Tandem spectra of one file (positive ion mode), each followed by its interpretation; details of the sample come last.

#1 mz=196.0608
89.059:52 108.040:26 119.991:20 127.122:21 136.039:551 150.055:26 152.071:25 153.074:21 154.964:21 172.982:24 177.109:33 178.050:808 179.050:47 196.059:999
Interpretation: Fragments: 178.050 C9H8NO3+, 136.039 C7H6NO2+. Putatively N-Acetyl Mesalazine (C9H9NO4, [M+H]+): CC(=O)Nc1ccc(O)c(C(=O)O)c1. Class: Benzenoids / Benzene and substituted derivatives. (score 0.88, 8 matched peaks). Retention time: 117 s.

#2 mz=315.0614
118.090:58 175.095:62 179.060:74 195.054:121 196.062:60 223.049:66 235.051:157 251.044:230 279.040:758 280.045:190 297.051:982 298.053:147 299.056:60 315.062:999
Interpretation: Main product ions: 297.051 C15H9N2O5+, 223.049 C13H7N2O2+, 195.054 C12H7N2O+, 179.060 C12H7N2+. Ion C15H11N2O6+, likely [M+H]+ of C15H10N2O6; structure open. (p = 0.95). Retention time: 118 s.

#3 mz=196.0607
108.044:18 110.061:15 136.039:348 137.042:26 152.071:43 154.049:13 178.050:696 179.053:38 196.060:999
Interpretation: Assigned ions: 178.050 C9H8NO3+, 152.071 C8H10NO2+, 136.039 C7H6NO2+. Composition C9H10NO4+; not identified further. (p = 1.00). Retention time: 119 s.

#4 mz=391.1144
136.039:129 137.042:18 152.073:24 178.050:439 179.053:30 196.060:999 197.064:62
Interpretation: Assigned ions: 196.060 C9H10NO4+, 178.050 C9H8NO3+. Composition C18H19N2O8+; not identified further. Class: Benzene and substituted derivatives. (p = 1.00). Retention time: 119 s.

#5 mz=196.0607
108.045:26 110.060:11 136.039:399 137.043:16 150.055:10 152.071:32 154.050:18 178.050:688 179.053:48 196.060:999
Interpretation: Assigned ions: 178.050 C9H8NO3+, 136.039 C7H6NO2+. Composition C9H10NO4+; not identified further. (p = 1.00). Retention time: 120 s.

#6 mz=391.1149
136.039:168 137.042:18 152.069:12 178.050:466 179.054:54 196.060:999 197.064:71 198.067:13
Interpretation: Main product ions: 196.060 C9H10NO4+, 178.050 C9H8NO3+. Composition C18H19N2O8+; not identified further. Class: Benzene and substituted derivatives. (p = 1.00). Retention time: 120 s.

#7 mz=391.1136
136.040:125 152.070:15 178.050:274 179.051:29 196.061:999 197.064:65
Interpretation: Fragments: 196.061 C9H10NO4+, 178.050 C9H8NO3+, 136.040 C7H6NO2+. Composition C18H19N2O8+; not identified further. Class: Benzene and substituted derivatives. (p = 1.00). Retention time: 121 s.

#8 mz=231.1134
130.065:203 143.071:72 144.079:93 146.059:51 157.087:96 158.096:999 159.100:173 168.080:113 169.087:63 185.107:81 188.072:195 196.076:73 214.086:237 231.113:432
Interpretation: The precursor loses H3N (ammonia) to 214.086, CH2O2 (formic acid (or H2O + CO)) to 185.107. Diagnostic: 130.065 indolylmethyl (quinolinium). Putatively Tetrahydroharman-3-carboxylic acid (C13H14N2O2, [M+H]+): C1(C(=O)O)Cc2c([nH]c3ccccc23)C(C)N1 Regioisomers cannot be ruled out by MS2. Class: Harmala alkaloids. Retention time: 130 s.

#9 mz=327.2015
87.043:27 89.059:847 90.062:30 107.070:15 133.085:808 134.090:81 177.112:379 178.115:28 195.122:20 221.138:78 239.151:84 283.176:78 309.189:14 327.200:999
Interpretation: Assigned ions: 283.176 C12H27O7+, 221.138 C10H21O5+, 177.112 C8H17O4+, 89.059 C4H9O2+. Composition C14H31O8+; not identified further. Class: Organooxygen compounds. (p = 1.00). Retention time: 139 s.

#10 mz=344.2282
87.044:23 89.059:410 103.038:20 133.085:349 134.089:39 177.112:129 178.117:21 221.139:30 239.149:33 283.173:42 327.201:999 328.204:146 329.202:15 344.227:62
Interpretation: Fragment formulas: 327.201 C14H31O8+, 177.112 C8H17O4+, 89.059 C4H9O2+. C14H30O8, seen as [M+NH4]+; assigned to heptaethylene glycol, OCCOCCOCCOCCOCCOCCOCCO. Class: Organooxygen compounds. (p = 0.97). Retention time: 139 s.
Ranked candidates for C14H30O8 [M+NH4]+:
  heptaethylene glycol, OCCOCCOCCOCCOCCOCCOCCO, p=0.97
  other, p=0.03

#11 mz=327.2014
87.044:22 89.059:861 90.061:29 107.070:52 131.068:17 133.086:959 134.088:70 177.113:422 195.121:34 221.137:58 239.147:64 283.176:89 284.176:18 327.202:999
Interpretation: Fragments: 177.113 C8H17O4+, 89.059 C4H9O2+. Composition C14H31O8+; not identified further. Class: Organooxygen compounds. (p = 1.00). Retention time: 140 s.

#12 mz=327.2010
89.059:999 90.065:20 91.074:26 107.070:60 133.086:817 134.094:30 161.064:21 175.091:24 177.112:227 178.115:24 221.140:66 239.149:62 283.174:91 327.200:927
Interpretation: Peaks explained: 283.174 C12H27O7+, 239.149 C10H23O6+, 177.112 C8H17O4+, 89.059 C4H9O2+. Composition C14H31O8+; not identified further. Class: Organooxygen compounds. (p = 1.00). Retention time: 141 s.

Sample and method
Sample origin: Homo sapiens
Mass spectrometer: maXis
Preparation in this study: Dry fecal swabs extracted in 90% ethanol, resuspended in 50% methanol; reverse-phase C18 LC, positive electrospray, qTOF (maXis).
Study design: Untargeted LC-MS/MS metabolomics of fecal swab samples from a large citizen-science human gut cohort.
Material: feces
Clinical group: unhealthy (not otherwise specified)
Extract: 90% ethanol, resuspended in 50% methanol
Dataset: AmericanGut3K dataset
